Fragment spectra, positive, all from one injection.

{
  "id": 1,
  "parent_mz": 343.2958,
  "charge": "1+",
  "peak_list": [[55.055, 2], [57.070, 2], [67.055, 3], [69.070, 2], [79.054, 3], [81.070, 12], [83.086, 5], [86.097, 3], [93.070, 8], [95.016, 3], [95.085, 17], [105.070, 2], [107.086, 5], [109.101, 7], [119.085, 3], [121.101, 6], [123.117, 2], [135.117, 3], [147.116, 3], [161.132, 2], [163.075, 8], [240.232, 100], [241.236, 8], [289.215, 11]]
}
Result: Tentative: Lauramidopropyl betaine (C19H39N2O3, [M]+), C(CNC(=O)CCCCCCCCCCC)C[N+](C)(C)CC(=O)O, or a close isomer. Chain isomers are possible. (Organic acids and derivatives / Carboxylic acids and derivatives). tR 298 s.
Peak assignments: 57.070: C4H9+ | 67.055: C5H7+ | 95.085: C7H11+ | 109.101: C8H13+ | 240.232: C15H30NO+

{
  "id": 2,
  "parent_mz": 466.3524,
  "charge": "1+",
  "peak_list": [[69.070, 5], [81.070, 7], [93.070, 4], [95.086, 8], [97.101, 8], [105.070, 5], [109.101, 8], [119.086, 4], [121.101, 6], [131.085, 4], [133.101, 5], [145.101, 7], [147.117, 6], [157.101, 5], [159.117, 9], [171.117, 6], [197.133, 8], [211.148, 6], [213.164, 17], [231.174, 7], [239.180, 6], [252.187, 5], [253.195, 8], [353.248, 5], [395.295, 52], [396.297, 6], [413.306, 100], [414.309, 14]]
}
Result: The ion is C27H48NO5+. Class: Steroids and steroid derivatives. tR 298 s.
Peak assignments: 69.070: C5H9+ | 81.070: C6H9+ | 93.070: C7H9+ | 95.086: C7H11+ | 97.101: C7H13+ | 105.070: C8H9+ | 109.101: C8H13+ | 119.086: C9H11+ | 121.101: C9H13+ | 131.085: C10H11+ | 133.101: C10H13+ | 145.101: C11H13+ | 147.117: C11H15+ | 157.101: C12H13+ | 159.117: C12H15+ | 171.117: C13H15+ | 197.133: C15H17+ | 211.148: C16H19+ | 213.164: C16H21+ | 231.174: C16H23O+ | 239.180: C18H23+ | 253.195: C19H25+ | 353.248: C24H33O2+ | 395.295: C27H39O2+ | 413.306: C27H41O3+

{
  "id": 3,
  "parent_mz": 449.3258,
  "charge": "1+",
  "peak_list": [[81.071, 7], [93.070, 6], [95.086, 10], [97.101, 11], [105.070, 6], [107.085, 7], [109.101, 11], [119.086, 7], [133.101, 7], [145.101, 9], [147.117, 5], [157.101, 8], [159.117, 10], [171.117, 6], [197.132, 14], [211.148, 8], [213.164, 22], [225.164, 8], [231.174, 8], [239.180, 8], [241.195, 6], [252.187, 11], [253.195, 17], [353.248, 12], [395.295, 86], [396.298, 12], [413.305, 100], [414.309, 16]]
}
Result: The ion is C27H45O5+. Class: Steroids and steroid derivatives. tR 298 s.
Peak assignments: 93.070: C7H9+ | 95.086: C7H11+ | 97.101: C7H13+ | 105.070: C8H9+ | 107.085: C8H11+ | 109.101: C8H13+ | 119.086: C9H11+ | 133.101: C10H13+ | 145.101: C11H13+ | 147.117: C11H15+ | 157.101: C12H13+ | 159.117: C12H15+ | 171.117: C13H15+ | 197.132: C15H17+ | 211.148: C16H19+ | 213.164: C16H21+ | 225.164: C17H21+ | 231.174: C16H23O+ | 239.180: C18H23+ | 241.195: C18H25+ | 353.248: C24H33O2+ | 395.295: C27H39O2+ | 413.305: C27H41O3+

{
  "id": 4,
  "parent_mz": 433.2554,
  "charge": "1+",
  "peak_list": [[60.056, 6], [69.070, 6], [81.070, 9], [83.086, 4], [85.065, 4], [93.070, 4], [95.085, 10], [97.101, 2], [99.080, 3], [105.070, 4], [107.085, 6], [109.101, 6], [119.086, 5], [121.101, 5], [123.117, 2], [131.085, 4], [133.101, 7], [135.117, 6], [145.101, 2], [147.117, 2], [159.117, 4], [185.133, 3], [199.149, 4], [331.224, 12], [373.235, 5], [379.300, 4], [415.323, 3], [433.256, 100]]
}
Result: Tentative composition C23H38NaO6+. tR 299 s.
Peak assignments: 69.070: C5H9+ | 81.070: C6H9+ | 83.086: C6H11+ | 85.065: C5H9O+ | 93.070: C7H9+ | 95.085: C7H11+ | 97.101: C7H13+ | 99.080: C6H11O+ | 105.070: C8H9+ | 107.085: C8H11+ | 109.101: C8H13+ | 119.086: C9H11+ | 121.101: C9H13+ | 123.117: C9H15+ | 131.085: C10H11+ | 133.101: C10H13+ | 135.117: C10H15+ | 145.101: C11H13+ | 147.117: C11H15+ | 159.117: C12H15+ | 185.133: C14H17+ | 199.149: C15H19+ | 331.224: C19H32NaO3+ | 373.235: C21H34NaO4+ | 433.256: C23H38NaO6+ (precursor)

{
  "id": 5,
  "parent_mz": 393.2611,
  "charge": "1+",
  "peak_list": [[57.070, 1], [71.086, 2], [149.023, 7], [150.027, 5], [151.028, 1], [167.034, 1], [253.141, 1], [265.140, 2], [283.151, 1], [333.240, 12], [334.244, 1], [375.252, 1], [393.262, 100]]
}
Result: Likely formula C21H38O5 ([M+Na]+, ion C21H38NaO5+). tR 300 s.
Peak assignments: 57.070: C4H9+ | 71.086: C5H11+ | 253.141: C12H22NaO4+ | 265.140: C13H22NaO4+ | 283.151: C13H24NaO5+ | 333.240: C19H34NaO3+ | 375.252: C21H36NaO4+ | 393.262: C21H38NaO5+ (precursor)
Ranked candidates for C21H38O5 [M+Na]+: 1,4r-diacetoxy-2r-hydroxy-n-heptadeca-16-ene, C=CCCCCCCCCCCCC(CC(O)COC(C)=O)OC(C)=O, p=0.05 | [(2R,4R)-2-acetyloxy-1-hydroxyheptadec-16-en-4-yl] acetate, C=CCCCCCCCCCCCC(CC(CO)OC(C)=O)OC(C)=O, p=0.03 | not listed, p=0.92

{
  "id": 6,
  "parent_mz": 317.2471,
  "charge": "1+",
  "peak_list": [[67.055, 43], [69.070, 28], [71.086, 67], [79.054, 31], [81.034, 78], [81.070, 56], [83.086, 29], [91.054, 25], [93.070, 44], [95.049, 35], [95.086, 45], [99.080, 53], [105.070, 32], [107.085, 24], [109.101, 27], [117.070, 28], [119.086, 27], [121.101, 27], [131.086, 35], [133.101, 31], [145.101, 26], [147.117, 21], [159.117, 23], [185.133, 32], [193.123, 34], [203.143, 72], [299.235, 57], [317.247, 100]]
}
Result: The ion is C21H33O2+. tR 300 s.
Peak assignments: 67.055: C5H7+ | 69.070: C5H9+ | 71.086: C5H11+ | 79.054: C6H7+ | 81.034: C5H5O+ | 81.070: C6H9+ | 83.086: C6H11+ | 91.054: C7H7+ | 93.070: C7H9+ | 95.049: C6H7O+ | 95.086: C7H11+ | 99.080: C6H11O+ | 105.070: C8H9+ | 107.085: C8H11+ | 109.101: C8H13+ | 117.070: C9H9+ | 119.086: C9H11+ | 121.101: C9H13+ | 131.086: C10H11+ | 133.101: C10H13+ | 145.101: C11H13+ | 147.117: C11H15+ | 159.117: C12H15+ | 185.133: C14H17+ | 193.123: C12H17O2+ | 203.143: C14H19O+ | 299.235: C21H31O+ | 317.247: C21H33O2+ (precursor)

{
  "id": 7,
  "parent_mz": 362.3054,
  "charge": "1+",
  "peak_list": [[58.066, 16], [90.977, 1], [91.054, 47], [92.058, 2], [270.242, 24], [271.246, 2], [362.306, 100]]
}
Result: The ion is C23H40NO2+. Class: Benzene and substituted derivatives. tR 300 s.
Peak assignments: 58.066: C3H8N+ | 91.054: C7H7+ | 270.242: C16H32NO2+ | 362.306: C23H40NO2+ (precursor)

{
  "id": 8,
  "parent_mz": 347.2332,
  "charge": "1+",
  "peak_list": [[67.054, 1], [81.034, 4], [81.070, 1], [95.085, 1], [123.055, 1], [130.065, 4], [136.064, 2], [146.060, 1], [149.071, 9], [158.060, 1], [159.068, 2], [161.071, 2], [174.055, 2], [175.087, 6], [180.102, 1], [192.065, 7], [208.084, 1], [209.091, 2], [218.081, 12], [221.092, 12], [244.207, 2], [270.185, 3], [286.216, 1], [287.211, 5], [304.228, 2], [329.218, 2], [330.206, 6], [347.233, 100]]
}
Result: Likely formula C20H30N2O3 ([M+H]+, ion C20H31N2O3+). tR 301 s.
Peak assignments: 67.054: C5H7+ | 81.034: C5H5O+ | 81.070: C6H9+ | 95.085: C7H11+ | 123.055: C6H7N2O+ | 130.065: C9H8N+ | 136.064: C7H8N2O+• | 146.060: C9H8NO+ | 149.071: C8H9N2O+ | 158.060: C10H8NO+ | 159.068: C10H9NO+• | 161.071: C9H9N2O+ | 174.055: C10H8NO2+ | 175.087: C10H11N2O+ | 180.102: C10H14NO2+ | 192.065: C10H10NO3+ | 208.084: C10H12N2O3+• | 209.091: C10H13N2O3+ | 218.081: C12H12NO3+ | 221.092: C11H13N2O3+ | 244.207: C17H26N+ | 270.185: C18H24NO+ | 286.216: C19H28NO+ | 287.211: C18H27N2O+ | 304.228: C19H30NO2+ | 330.206: C20H28NO3+ | 347.233: C20H31N2O3+ (precursor)

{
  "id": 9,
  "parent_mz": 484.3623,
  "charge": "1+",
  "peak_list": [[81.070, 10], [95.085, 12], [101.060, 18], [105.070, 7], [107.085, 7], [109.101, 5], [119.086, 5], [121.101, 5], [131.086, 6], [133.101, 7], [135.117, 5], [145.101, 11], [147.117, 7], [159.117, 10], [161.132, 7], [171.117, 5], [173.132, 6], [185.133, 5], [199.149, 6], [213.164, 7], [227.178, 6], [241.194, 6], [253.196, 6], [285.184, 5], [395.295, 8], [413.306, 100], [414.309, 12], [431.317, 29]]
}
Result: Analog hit: trihydroxycholestanoic acid | CC(CCCC(C)C1CCC2C3C(O)CC4CC(O)CCC4(C)C3CC(O)C12C)C(=O)O | [M+NH4]+ | delta +15.9949 | +O. Formula C27H46O6, [M+NH4]+. Most simply an extra oxygen (hydroxylated or oxidized form), position undetermined. The link is tentative. tR 302 s.
Peak assignments: 81.070: C6H9+ | 95.085: C7H11+ | 105.070: C8H9+ | 107.085: C8H11+ | 109.101: C8H13+ | 119.086: C9H11+ | 121.101: C9H13+ | 131.086: C10H11+ | 133.101: C10H13+ | 135.117: C10H15+ | 145.101: C11H13+ | 147.117: C11H15+ | 159.117: C12H15+ | 161.132: C12H17+ | 171.117: C13H15+ | 173.132: C13H17+ | 185.133: C14H17+ | 199.149: C15H19+ | 213.164: C16H21+ | 227.178: C17H23+ | 241.194: C18H25+ | 253.196: C19H25+ | 395.295: C27H39O2+ | 413.306: C27H41O3+ | 431.317: C27H43O4+

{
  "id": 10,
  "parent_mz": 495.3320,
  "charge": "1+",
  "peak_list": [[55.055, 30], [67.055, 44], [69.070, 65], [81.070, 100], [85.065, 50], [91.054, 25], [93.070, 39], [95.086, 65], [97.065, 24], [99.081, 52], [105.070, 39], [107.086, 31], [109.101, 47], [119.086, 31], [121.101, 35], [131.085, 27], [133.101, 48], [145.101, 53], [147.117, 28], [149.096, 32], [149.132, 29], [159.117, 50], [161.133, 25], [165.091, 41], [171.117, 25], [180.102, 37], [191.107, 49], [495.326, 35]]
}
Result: The ion is C28H47O7+. tR 302 s.
Peak assignments: 55.055: C4H7+ | 67.055: C5H7+ | 69.070: C5H9+ | 81.070: C6H9+ | 85.065: C5H9O+ | 91.054: C7H7+ | 93.070: C7H9+ | 95.086: C7H11+ | 97.065: C6H9O+ | 99.081: C6H11O+ | 105.070: C8H9+ | 107.086: C8H11+ | 109.101: C8H13+ | 119.086: C9H11+ | 121.101: C9H13+ | 131.085: C10H11+ | 133.101: C10H13+ | 145.101: C11H13+ | 147.117: C11H15+ | 149.096: C10H13O+ | 149.132: C11H17+ | 159.117: C12H15+ | 161.133: C12H17+ | 165.091: C10H13O2+ | 171.117: C13H15+ | 191.107: C12H15O2+ | 495.326: C28H47O7+ (precursor)
Ranked candidates for C28H46O7 [M+H]+: Pladienolide A, CCC(O)C(C)C1OC1CC(C)C=CC=C(C)C1OC(=O)CC(O)CCC(C)(O)C(O)C=CC1C, p=0.10 | CCC(O)C(C)C1OC1CC(C)C=CC=CC1OC(=O)C(C)C(O)CCC(C)(O)C(O)C=CC1C, p=0.07 | CCC(O)C(C)C1OC1CC(C)(O)C=CC=C(C)C1OC(=O)CC(O)CCC(C)(O)CC=CC1C, p=0.04 | CCC(O)C(C)C1OC1CC(C)C=CC=C(C)C1OC(=O)CC(O)CCC(C)(O)CCC(=O)C1C, p=0.03 | not listed, p=0.76

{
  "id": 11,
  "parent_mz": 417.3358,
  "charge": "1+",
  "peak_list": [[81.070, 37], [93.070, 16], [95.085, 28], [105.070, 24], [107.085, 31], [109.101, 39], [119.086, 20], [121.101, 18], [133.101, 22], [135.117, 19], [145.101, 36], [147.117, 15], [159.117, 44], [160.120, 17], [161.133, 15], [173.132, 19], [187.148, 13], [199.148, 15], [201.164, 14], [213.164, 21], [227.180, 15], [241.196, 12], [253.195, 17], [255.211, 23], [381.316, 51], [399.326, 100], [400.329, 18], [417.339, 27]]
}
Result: The ion is C27H45O3+. Class: Steroids and steroid derivatives. tR 304 s.
Peak assignments: 81.070: C6H9+ | 93.070: C7H9+ | 95.085: C7H11+ | 105.070: C8H9+ | 107.085: C8H11+ | 109.101: C8H13+ | 119.086: C9H11+ | 121.101: C9H13+ | 133.101: C10H13+ | 135.117: C10H15+ | 145.101: C11H13+ | 147.117: C11H15+ | 159.117: C12H15+ | 161.133: C12H17+ | 173.132: C13H17+ | 187.148: C14H19+ | 199.148: C15H19+ | 201.164: C15H21+ | 213.164: C16H21+ | 227.180: C17H23+ | 241.196: C18H25+ | 255.211: C19H27+ | 381.316: C27H41O+ | 399.326: C27H43O2+ | 417.339: C27H45O3+ (precursor)

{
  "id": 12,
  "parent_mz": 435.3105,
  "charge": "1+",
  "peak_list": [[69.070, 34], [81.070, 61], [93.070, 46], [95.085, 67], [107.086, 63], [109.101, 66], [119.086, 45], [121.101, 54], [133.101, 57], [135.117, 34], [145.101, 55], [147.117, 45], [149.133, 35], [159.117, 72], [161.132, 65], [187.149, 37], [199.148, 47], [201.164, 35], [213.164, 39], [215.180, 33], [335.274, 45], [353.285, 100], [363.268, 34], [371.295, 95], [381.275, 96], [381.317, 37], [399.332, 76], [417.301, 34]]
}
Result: The ion is C26H43O5+. tR 304 s.
Peak assignments: 69.070: C5H9+ | 81.070: C6H9+ | 93.070: C7H9+ | 95.085: C7H11+ | 107.086: C8H11+ | 109.101: C8H13+ | 119.086: C9H11+ | 121.101: C9H13+ | 133.101: C10H13+ | 135.117: C10H15+ | 145.101: C11H13+ | 147.117: C11H15+ | 149.133: C11H17+ | 159.117: C12H15+ | 161.132: C12H17+ | 187.149: C14H19+ | 199.148: C15H19+ | 201.164: C15H21+ | 213.164: C16H21+ | 215.180: C16H23+ | 335.274: C25H35+ | 353.285: C25H37O+ | 363.268: C26H35O+ | 371.295: C25H39O2+ | 417.301: C26H41O4+

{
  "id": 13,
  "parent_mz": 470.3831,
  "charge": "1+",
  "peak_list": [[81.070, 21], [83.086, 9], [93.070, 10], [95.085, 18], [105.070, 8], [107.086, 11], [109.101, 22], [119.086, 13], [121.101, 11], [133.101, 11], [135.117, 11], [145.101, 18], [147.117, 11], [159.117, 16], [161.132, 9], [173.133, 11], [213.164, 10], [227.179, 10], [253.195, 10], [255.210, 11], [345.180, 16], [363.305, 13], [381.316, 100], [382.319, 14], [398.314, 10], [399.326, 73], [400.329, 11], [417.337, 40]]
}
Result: Likely formula C27H48O5 ([M+NH4]+, ion C27H52NO5+). Class: Steroids and steroid derivatives. tR 305 s.
Peak assignments: 81.070: C6H9+ | 83.086: C6H11+ | 93.070: C7H9+ | 95.085: C7H11+ | 105.070: C8H9+ | 107.086: C8H11+ | 109.101: C8H13+ | 119.086: C9H11+ | 121.101: C9H13+ | 133.101: C10H13+ | 135.117: C10H15+ | 145.101: C11H13+ | 147.117: C11H15+ | 159.117: C12H15+ | 161.132: C12H17+ | 173.133: C13H17+ | 213.164: C16H21+ | 227.179: C17H23+ | 253.195: C19H25+ | 255.210: C19H27+ | 381.316: C27H41O+ | 399.326: C27H43O2+ | 417.337: C27H45O3+
Ranked candidates for C27H48O5 [M+NH4]+: 5beta-Bufol, CC(CCCC(C)(O)CO)C1CCC2C3C(O)CC4CC(O)CCC4(C)C3CC(O)C12C, p=0.14 | 5b-Cholestane-3a,7a,12a,24,25-pentol, CC(CCC(O)C(C)(C)O)C1CCC2C3C(O)CC4CC(O)CCC4(C)C3CC(O)C12C, p=0.08 | 5b-Cholestane-3a,7a,12a,23R,25-pentol, CC(CC(O)CC(C)(C)O)C1CCC2C3C(O)CC4CC(O)CCC4(C)C3CC(O)C12C, p=0.05 | 5beta-cholestane-3alpha,7alpha,12alpha,24,26-pentol, CC(CO)C(O)CCC(C)C1CCC2C3C(O)CC4CC(O)CCC4(C)C3CC(O)C12C, p=0.04 | not listed, p=0.69

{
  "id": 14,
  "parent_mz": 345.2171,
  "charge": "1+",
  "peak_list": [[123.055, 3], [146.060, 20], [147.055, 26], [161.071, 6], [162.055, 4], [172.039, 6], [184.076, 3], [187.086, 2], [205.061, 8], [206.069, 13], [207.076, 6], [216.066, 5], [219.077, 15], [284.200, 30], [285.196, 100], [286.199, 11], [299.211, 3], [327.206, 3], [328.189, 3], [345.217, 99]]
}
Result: Likely formula C20H28N2O3 ([M+H]+, ion C20H29N2O3+). tR 306 s.
Peak assignments: 146.060: C9H8NO+ | 147.055: C8H7N2O+ | 161.071: C9H9N2O+ | 172.039: C10H6NO2+ | 205.061: C10H9N2O3+ | 206.069: C10H10N2O3+• | 207.076: C10H11N2O3+ | 216.066: C12H10NO3+ | 219.077: C11H11N2O3+ | 284.200: C19H26NO+ | 285.196: C18H25N2O+ | 345.217: C20H29N2O3+ (precursor)

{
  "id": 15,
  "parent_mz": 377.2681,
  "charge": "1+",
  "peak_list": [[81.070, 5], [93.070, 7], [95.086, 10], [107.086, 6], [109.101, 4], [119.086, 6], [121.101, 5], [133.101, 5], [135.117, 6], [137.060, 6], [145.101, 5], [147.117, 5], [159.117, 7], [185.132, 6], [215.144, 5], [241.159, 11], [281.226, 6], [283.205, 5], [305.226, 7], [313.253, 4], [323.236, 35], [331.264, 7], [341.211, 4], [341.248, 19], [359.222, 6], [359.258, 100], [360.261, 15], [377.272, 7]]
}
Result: The ion is C23H37O4+. tR 306 s.
Peak assignments: 81.070: C6H9+ | 93.070: C7H9+ | 95.086: C7H11+ | 107.086: C8H11+ | 109.101: C8H13+ | 119.086: C9H11+ | 121.101: C9H13+ | 133.101: C10H13+ | 135.117: C10H15+ | 137.060: C8H9O2+ | 145.101: C11H13+ | 147.117: C11H15+ | 159.117: C12H15+ | 185.132: C14H17+ | 215.144: C15H19O+ | 281.226: C21H29+ | 283.205: C20H27O+ | 305.226: C23H29+ | 313.253: C22H33O+ | 323.236: C23H31O+ | 331.264: C22H35O2+ | 341.248: C23H33O2+ | 359.258: C23H35O3+ | 377.272: C23H37O4+ (precursor)

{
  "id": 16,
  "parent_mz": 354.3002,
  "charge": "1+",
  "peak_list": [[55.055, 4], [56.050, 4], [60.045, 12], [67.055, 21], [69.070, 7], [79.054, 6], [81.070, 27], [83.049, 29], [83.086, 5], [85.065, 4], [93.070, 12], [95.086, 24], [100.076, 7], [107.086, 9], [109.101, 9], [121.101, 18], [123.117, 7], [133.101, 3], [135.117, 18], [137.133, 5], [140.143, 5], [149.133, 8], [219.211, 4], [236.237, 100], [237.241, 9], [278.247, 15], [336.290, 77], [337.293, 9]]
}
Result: Likely formula C21H39NO3 ([M+H]+, ion C21H40NO3+). tR 307 s.
Peak assignments: 60.045: C2H6NO+ | 67.055: C5H7+ | 69.070: C5H9+ | 79.054: C6H7+ | 81.070: C6H9+ | 83.049: C5H7O+ | 83.086: C6H11+ | 93.070: C7H9+ | 95.086: C7H11+ | 100.076: C5H10NO+ | 107.086: C8H11+ | 109.101: C8H13+ | 121.101: C9H13+ | 123.117: C9H15+ | 135.117: C10H15+ | 137.133: C10H17+ | 140.143: C9H18N+ | 149.133: C11H17+ | 236.237: C16H30N+ | 278.247: C18H32NO+ | 336.290: C21H38NO2+

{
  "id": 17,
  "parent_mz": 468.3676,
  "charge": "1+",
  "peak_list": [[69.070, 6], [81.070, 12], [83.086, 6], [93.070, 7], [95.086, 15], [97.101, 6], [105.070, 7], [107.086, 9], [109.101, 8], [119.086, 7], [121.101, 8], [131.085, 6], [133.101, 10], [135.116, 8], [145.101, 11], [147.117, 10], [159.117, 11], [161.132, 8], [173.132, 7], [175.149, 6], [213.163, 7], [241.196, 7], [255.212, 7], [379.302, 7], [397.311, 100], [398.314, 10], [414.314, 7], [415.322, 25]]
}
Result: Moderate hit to trihydroxycholestanoic acid, CC(CCCC(C)C1CCC2C3C(O)CC4CC(O)CCC4(C)C3CC(O)C12C)C(=O)O; C27H46O5 as [M+NH4]+. The formula is firmer than the structure. Ambiguous: CCC1C(O)C2C(CC(O)C3(C)C(C(C)CC(C)C(=O)O)CCC23)C2(C)CCC(O)CC12 fits too. Belongs to Steroids and steroid derivatives. tR 307 s.
Peak assignments: 81.070: C6H9+ | 93.070: C7H9+ | 95.086: C7H11+ | 97.101: C7H13+ | 105.070: C8H9+ | 107.086: C8H11+ | 109.101: C8H13+ | 119.086: C9H11+ | 121.101: C9H13+ | 131.085: C10H11+ | 133.101: C10H13+ | 135.116: C10H15+ | 145.101: C11H13+ | 147.117: C11H15+ | 159.117: C12H15+ | 161.132: C12H17+ | 173.132: C13H17+ | 213.163: C16H21+ | 241.196: C18H25+ | 255.212: C19H27+ | 397.311: C27H41O2+ | 415.322: C27H43O3+

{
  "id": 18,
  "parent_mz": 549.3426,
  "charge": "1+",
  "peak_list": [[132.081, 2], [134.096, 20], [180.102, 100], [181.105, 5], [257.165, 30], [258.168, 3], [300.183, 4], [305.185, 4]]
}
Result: Unassigned. tR 307 s.

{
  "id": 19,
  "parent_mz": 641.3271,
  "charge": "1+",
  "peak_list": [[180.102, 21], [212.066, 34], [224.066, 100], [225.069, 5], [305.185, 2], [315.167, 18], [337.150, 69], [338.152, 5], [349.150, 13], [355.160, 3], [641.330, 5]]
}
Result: Unassigned. tR 308 s.

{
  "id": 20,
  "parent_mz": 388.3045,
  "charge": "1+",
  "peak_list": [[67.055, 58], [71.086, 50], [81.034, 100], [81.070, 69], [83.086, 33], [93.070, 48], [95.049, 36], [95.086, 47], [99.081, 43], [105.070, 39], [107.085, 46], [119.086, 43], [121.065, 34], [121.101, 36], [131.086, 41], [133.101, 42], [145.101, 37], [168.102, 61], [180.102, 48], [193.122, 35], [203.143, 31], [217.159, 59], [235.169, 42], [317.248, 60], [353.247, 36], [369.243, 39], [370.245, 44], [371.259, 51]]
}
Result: The ion is C21H42NO5+. Class: Fatty Acyls. tR 309 s.
Peak assignments: 67.055: C5H7+ | 71.086: C5H11+ | 81.034: C5H5O+ | 81.070: C6H9+ | 83.086: C6H11+ | 93.070: C7H9+ | 95.049: C6H7O+ | 95.086: C7H11+ | 99.081: C6H11O+ | 105.070: C8H9+ | 107.085: C8H11+ | 119.086: C9H11+ | 121.065: C8H9O+ | 121.101: C9H13+ | 131.086: C10H11+ | 133.101: C10H13+ | 145.101: C11H13+ | 168.102: C9H14NO2+ | 180.102: C10H14NO2+ | 193.122: C12H17O2+ | 203.143: C14H19O+ | 317.248: C21H33O2+

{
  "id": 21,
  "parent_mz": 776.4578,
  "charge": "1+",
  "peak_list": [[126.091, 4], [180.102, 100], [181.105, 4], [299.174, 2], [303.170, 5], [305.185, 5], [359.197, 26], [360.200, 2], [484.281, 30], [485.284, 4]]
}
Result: No confident match or formula. tR 310 s.

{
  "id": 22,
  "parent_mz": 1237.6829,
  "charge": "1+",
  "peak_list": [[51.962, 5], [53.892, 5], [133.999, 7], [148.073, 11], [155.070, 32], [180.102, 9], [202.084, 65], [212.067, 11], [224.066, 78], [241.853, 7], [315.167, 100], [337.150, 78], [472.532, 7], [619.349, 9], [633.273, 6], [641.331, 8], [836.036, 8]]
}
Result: Not annotated. tR 310 s.

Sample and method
Source: Homo sapiens
Instrument: Q Exactive
Preparation in this study: Fecal samples (200 mg in 1 ml) extracted and analysed by C18 reversed-phase UHPLC on a Thermo Q Exactive in positive mode.
Method: C18 RP UHPLC positive, Q Exactive
Material: stool
Treatment: stored dry (no buffer)
Data set: Neurogerm Core buffer-stored samples.
Repository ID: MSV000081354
